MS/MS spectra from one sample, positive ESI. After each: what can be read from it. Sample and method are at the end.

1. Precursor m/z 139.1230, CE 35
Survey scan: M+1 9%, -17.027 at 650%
139.1227 100 C8H15N2+ (precursor)
124.0993 19
123.0914 20 C7H11N2+ loss of CH4
121.0393 7
93.0444 6
83.0602 50 C4H7N2+ loss of C4H8
82.0523 7
57.0697 14 C4H9+ loss of C4H6N2
43.0177 17
41.0385 6 C3H5+ loss of C5H10N2
Call: Ion formula C8H15N2+; adduct and structure open. (p = 0.99). Elutes at 174 s.

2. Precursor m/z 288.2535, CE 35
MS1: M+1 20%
288.2532 6 C16H34NO3+ (precursor)
227.2005 10 C14H27O2+ loss of C2H7NO
136.0616 3
109.1008 2 C8H13+
106.0860 100 C4H12NO2+
95.0854 3 C7H11+
88.0755 69 C4H10NO+
71.0854 2 C5H11+
70.0649 17 C4H8N+
57.0697 10 C4H9+
Call: Putatively Lauryl diethanolamide (C16H33NO3, [M+H]+): CCCCCCCCCCCC(=O)N(CCO)CCO Chain isomers are possible. Belongs to Lipids and lipid-like molecules > Fatty Acyls. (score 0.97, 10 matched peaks). Elutes at 175 s.

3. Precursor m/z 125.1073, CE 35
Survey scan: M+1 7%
125.1071 100 C7H13N2+ (precursor)
110.0836 23
109.0758 22 C6H9N2+ loss of CH4
95.0601 7 C5H7N2+ loss of C2H6
84.0442 4
69.0445 36 C3H5N2+ loss of C4H8
57.0697 18 C4H9+ loss of C3H4N2
43.0177 2
42.0337 8 C2H4N+ loss of C5H9N
41.0385 3 C3H5+ loss of C4H8N2
Call: Ion formula C7H13N2+; adduct and structure open. Likely class: Azoles. (p = 1.00). Elutes at 172 s.

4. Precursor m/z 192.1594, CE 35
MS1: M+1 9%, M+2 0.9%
192.1592 34 C9H22NO3+ (precursor)
174.1487 30 C9H20NO2+ loss of H2O
156.1381 13 C9H18NO+ loss of 2 H2O
116.1067 14 C6H14NO+ loss of C3H8O2
98.0961 100 C6H12N+ loss of C3H10O3
70.0649 13 C4H8N+
59.0489 51 C3H7O+
56.0492 12 C3H6N+
55.0540 11 C4H7+
41.0384 20 C3H5+
Call: Triisopropanolamine, C9H21NO3, [M+H]+, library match (level 2). SMILES CC(O)CN(CC(C)O)CC(C)O. Elutes at 172 s.

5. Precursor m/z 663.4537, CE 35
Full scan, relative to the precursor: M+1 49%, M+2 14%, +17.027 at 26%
663.4530 23 C42H64O4P+ (precursor)
607.3906 37 C38H56O4P+ loss of C4H8
551.3276 37 C34H48O4P+
496.2686 8
495.2653 100 C30H40O4P+
440.2057 5
439.2027 68 C26H32O4P+
384.1428 4
383.1402 65 C22H24O4P+
327.0777 53 C18H16O4P+
Call: Formula C42H63O4P, ion [M+H]+. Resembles Tris(2,4-di-tert-butylphenyl)phosphate (CC(C)(C)c1ccc(OP(=O)(Oc2ccc(C(C)(C)C)cc2C(C)(C)C)Oc2ccc(C(C)(C)C)cc2C(C)(C)C)c(C(C)(C)C)c1) but not peak for peak; possibly an isomer. Belongs to Organic acids and derivatives / Organic phosphoric acids and derivatives. Elutes at 172 s.

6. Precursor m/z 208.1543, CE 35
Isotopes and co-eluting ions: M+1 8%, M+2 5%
208.1541 65 C9H22NO4+ (precursor)
146.1173 100 C7H16NO2+ loss of C2H6O2
96.0806 17 C6H10N+
88.0754 32 C4H10NO+
74.0598 54 C3H8NO+
70.0649 85 C4H8N+
59.0490 89 C3H7O+
45.0333 30 C2H5O+
42.0337 38 C2H4N+
41.0385 18 C3H5+
Call: Ion formula C9H22NO4+; adduct and structure open. (p = 1.00). Elutes at 171 s.

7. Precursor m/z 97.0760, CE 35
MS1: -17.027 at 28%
97.0758 100 C5H9N2+ (precursor)
82.0524 5
70.0649 12 C4H8N+ loss of HCN
69.0697 2
69.0445 9 C3H5N2+ loss of C2H4
56.0493 31 C3H6N+ loss of C2H3N
43.0541 3 C3H7+ loss of C2H2N2
43.0177 17
42.0337 14 C2H4N+ loss of C3H5N
41.0385 10 C3H5+ loss of C2H4N2
Call: Ion formula C5H9N2+; adduct and structure open. (p = 1.00). Elutes at 175 s.

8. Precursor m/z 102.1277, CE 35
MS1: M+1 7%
102.1275 100 C6H16N+ (precursor)
74.0962 22 C4H12N+ loss of C2H4
72.0806 6 C4H10N+ loss of C2H6
61.0394 1
61.0282 3
58.0650 33 C3H8N+ loss of C3H8
46.0650 7 C2H8N+ loss of C4H8
44.0494 3 C2H6N+ loss of C4H10
43.0177 2
42.0337 1
Call: Ion formula C6H16N+; adduct and structure open. Likely class: Organonitrogen compounds. (p = 1.00). Elutes at 170 s.

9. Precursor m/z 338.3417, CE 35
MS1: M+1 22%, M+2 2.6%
135.1164 38 C10H15+
97.1010 68 C7H13+
95.0853 65 C7H11+
83.0854 60 C6H11+
81.0697 43 C6H9+
71.0853 33 C5H11+
69.0697 100 C5H9+
67.0541 31 C5H7+
57.0697 96 C4H9+
55.0541 57 C4H7+
Call: C22H43NO, [M+H]+: FA 22:1 amide or an isomer (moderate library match). (fatty acid amide). Elutes at 169 s.

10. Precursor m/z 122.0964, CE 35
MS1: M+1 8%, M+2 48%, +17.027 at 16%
122.0962 100 C8H12N+ (precursor)
107.0727 5 C7H9N+•
106.0649 3 C7H8N+ loss of CH4
95.0489 2
81.0697 5 C6H9+ loss of C2H3N
79.0540 16 C6H7+ loss of C2H5N
66.0462 1
65.0384 1 C5H5+ loss of C3H7N
53.0384 5 C4H5+ loss of C4H7N
41.0385 2 C3H5+ loss of C5H7N
Call: Likely formula C8H11N ([M+H]+, ion C8H12N+). Likely class: Pyridines and derivatives. (p = 0.97). Elutes at 171 s.
Candidates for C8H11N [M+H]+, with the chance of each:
31% 2,4,6-Trimethylpyridine, Cc1cc(C)nc(C)c1
6% 2,3,6-trimethylpyridine, Cc1ccc(C)c(C)n1
63% other

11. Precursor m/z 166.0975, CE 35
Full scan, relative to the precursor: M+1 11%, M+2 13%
166.0972 7 C8H12N3O+ (precursor)
142.9667 6
125.1071 9
125.0706 6 C6H9N2O+ loss of C2H3N
124.0866 100 C6H10N3+ loss of C2H2O
107.0603 4 C6H7N2+ loss of C2H5NO
101.9402 2
83.9296 7
83.0602 20 C4H7N2+ loss of C4H5NO
42.0337 13 C2H4N+
Call: Likely formula C8H11N3O ([M+H]+, ion C8H12N3O+). Likely class: Organonitrogen compounds. (p = 0.99). Elutes at 170 s.

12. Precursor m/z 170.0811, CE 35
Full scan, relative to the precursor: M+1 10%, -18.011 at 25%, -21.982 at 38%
170.0810 15 C8H12NO3+ (precursor)
152.0705 76 C8H10NO2+ loss of H2O
134.0599 100 C8H8NO+ loss of 2 H2O
124.0755 11 C7H10NO+ loss of CH2O2
106.0649 6 C7H8N+ loss of CH2O2 + H2O
96.0807 6 C6H10N+ loss of C2H2O3
95.0490 6 C6H7O+ loss of C2H5NO2
81.0571 7
79.0540 9 C6H7+ loss of C2H5NO3
43.0177 6
Call: Putatively pyridoxine (C8H11NO3, [M+H]+): c1(C)ncc(CO)c(CO)c1O. Belongs to Organoheterocyclic compounds / Pyridines and derivatives. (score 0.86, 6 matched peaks). Elutes at 172 s.

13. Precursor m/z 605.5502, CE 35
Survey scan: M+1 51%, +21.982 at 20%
121.1008 22 C9H13+
109.1008 49 C8H13+
97.1009 45 C7H13+
95.0852 100 C7H11+
85.1009 28 C6H13+
83.0852 59 C6H11+
81.0696 76 C6H9+
71.0853 50 C5H11+
69.0696 58 C5H9+
67.0540 50 C5H7+
Call: Ion formula C39H73O4+; adduct and structure open. Likely class: Glycerolipids. (p = 1.00). Elutes at 174 s.

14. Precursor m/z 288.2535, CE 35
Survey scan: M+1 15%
288.2534 5 C16H34NO3+ (precursor)
227.2003 10 C14H27O2+ loss of C2H7NO
109.1011 2 C8H13+
106.0860 100 C4H12NO2+
95.0853 3 C7H11+
88.0755 67 C4H10NO+
85.1009 3 C6H13+
71.0853 3 C5H11+
70.0649 18 C4H8N+
57.0697 10 C4H9+
Call: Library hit: Lauryl diethanolamide; C16H33NO3; [M+H]+; CCCCCCCCCCCC(=O)N(CCO)CCO. Branching and double-bond position are not determined by this spectrum. Compound class: Lipids and lipid-like molecules / Fatty Acyls. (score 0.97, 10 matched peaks). Elutes at 170 s.

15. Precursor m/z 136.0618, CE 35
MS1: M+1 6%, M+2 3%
136.0614 100 C5H6N5+ (precursor)
121.0884 4
119.0349 33 C5H3N4+ loss of NH3
109.0505 2 C4H5N4+ loss of HCN
94.0397 8 C4H4N3+ loss of CH2N2
92.0240 9 C4H2N3+ loss of CH4N2
91.0539 8
68.0494 1
67.0289 5 C3H3N2+ loss of C2H3N3
55.0290 1
Call: Ion formula C5H6N5+; adduct and structure open. Likely class: Imidazopyrimidines. (p = 1.00). Elutes at 171 s.

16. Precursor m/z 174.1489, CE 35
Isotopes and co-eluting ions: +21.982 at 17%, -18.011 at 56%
174.1488 72 C9H20NO2+ (precursor)
116.1066 20 C6H14NO+ loss of C3H6O
98.0962 100 C6H12N+ loss of C3H8O2
81.0697 14 C6H9+ loss of C3H11NO2
79.0542 14 C6H7+ loss of C3H13NO2
59.0490 73 C3H7O+
58.0649 21 C3H8N+
56.0494 13 C3H6N+
55.0541 14 C4H7+
41.0385 26 C3H5+
Call: Ion formula C9H20NO2+; adduct and structure open. (p = 1.00). Elutes at 173 s.
Candidates, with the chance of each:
27% Triisopropanolamine, CC(O)CN(CC(C)O)CC(C)O as [M+H-H2O]+
13% 1-(2,6-dimethylmorpholin-4-yl)propan-2-ol, CC(O)CN1CC(C)OC(C)C1 as [M+H]+
3% 1-(2-ethyl-5-methyl-1,3-oxazolidin-3-yl)propan-2-ol, CCC1OC(C)CN1CC(C)O as [M+H]+
57% other

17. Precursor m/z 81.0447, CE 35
81.0447 24 C4H5N2+ (precursor)
79.0540 33
59.0912 18
54.0336 82 C3H4N+ loss of HCN
41.0385 23 C3H5+ loss of CN2
40.0181 100 C2H2N+ loss of C2H3N
Call: Ion formula C4H5N2+; adduct and structure open. (p = 1.00). Elutes at 173 s.

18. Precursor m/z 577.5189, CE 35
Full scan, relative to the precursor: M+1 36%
577.5184 100 C37H69O4+ (precursor)
109.1009 34 C8H13+
97.1009 26 C7H13+
95.0852 65 C7H11+
85.1009 21 C6H13+
83.0853 36 C6H11+
81.0696 43 C6H9+
71.0853 26 C5H11+
69.0696 34 C5H9+
67.0540 30 C5H7+
Call: Ion formula probably C37H69O4+. Elutes at 175 s.

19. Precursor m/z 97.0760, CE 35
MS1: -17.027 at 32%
97.0758 100 C5H9N2+ (precursor)
82.0523 6
79.0540 3
70.0649 13 C4H8N+ loss of HCN
69.0445 8 C3H5N2+ loss of C2H4
56.0493 32 C3H6N+ loss of C2H3N
43.0541 3 C3H7+ loss of C2H2N2
43.0177 21
42.0337 15 C2H4N+ loss of C3H5N
41.0384 7 C3H5+ loss of C2H4N2
Call: Ion formula C5H9N2+; adduct and structure open. (p = 1.00). Elutes at 170 s.

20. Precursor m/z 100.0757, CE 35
100.0754 100 C5H10NO+ (precursor)
82.0649 15 C5H8N+ loss of H2O
59.0602 18
58.0649 43 C3H8N+ loss of C2H2O
58.0286 14 C2H4NO+ loss of C3H6
55.0542 11 C4H7+ loss of CH3NO
44.0130 9 CH2NO+ loss of C4H8
43.0177 54 C2H3O+ loss of C3H7N
42.0337 19 C2H4N+ loss of C3H6O
41.0384 8 C3H5+ loss of C2H5NO
Call: Ion formula C5H10NO+; adduct and structure open. Likely class: Organooxygen compounds. (p = 1.00). Elutes at 171 s.

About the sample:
Organism or sample type: Homo sapiens
MS platform: Thermo Orbitrap Fusion Lumos Tribrid
Health: leukemia, short-term responder to CD19 CAR T therapy
Method: HILIC positive mode
Material: CAR-T cells
Treatment: rapamycin (mTOR inhibitor)
Data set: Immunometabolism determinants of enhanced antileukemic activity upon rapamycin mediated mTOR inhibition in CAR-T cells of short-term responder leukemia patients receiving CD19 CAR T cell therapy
